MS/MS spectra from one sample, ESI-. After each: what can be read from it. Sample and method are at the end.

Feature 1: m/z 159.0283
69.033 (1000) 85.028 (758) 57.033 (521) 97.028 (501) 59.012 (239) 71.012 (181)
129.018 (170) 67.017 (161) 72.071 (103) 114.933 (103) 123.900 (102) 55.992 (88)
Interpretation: Tentative composition C6H7O5-. tR 3.5 min. Energy setting: 30.
Assigned peaks: 129.018 = C5H5O4- (loss of CH2O); 97.028 = C5H5O2- (loss of CH2O3); 85.028 = C4H5O2- (loss of C2H2O3); 71.012 = C3H3O2- (loss of C3H4O3); 69.033 = C4H5O- (loss of C2H2O4); 67.017 = C4H3O- (loss of C2H4O4); 59.012 = C2H3O2-; 57.033 = C3H5O-

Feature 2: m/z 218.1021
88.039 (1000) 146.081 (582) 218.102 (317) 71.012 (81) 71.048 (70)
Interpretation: [M-H]- of C9H17NO5: pantothenic acid, CC(C)(CO)C(O)C(=O)NCCC(=O)O. Likely class: Organooxygen compounds. tR 3.5 min. Energy setting: 30.
Assigned peaks: 218.102 = C9H16NO5- (precursor); 146.081 = C6H12NO3- (loss of C3H4O2); 88.039 = C3H6NO2-; 71.048 = C4H7O-; 71.012 = C3H3O2-
Candidates for C9H17NO5 [M-H]-, with the chance of each: pantothenic acid, CC(C)(CO)C(O)C(=O)NCCC(=O)O (0.97); not listed (0.03)

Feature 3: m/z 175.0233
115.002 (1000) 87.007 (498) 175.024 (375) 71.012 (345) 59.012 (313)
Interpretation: Putatively Ascorbic acid (C6H8O6, [M-H]-): O=C1OC(C(O)CO)C(O)=C1O The spectrum does not separate it from OCC(O)c1oc(O)c(O)c1O. (Dihydrofurans). tR 3.5 min. Energy setting: 30.
Assigned peaks: 175.024 = C6H7O6- (precursor); 115.002 = C4H3O4- (loss of C2H4O2); 87.007 = C3H3O3- (loss of C3H4O3); 71.012 = C3H3O2-; 59.012 = C2H3O2-

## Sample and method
Organism: Homo sapiens
Instrument: Thermo Q Exactive Plus Orbitrap
Study design: Jejunal lumen fluid was sampled from one human subject at about 30 minute intervals over 8 hours. Metabolite profiles across time give insight into gastrointestinal function, with diet and acetaminophen intake recorded.
Run details: material: jejunum lumen supernatant; method: HILIC, negative mode; time: time point 5; factor: Time point 5
Data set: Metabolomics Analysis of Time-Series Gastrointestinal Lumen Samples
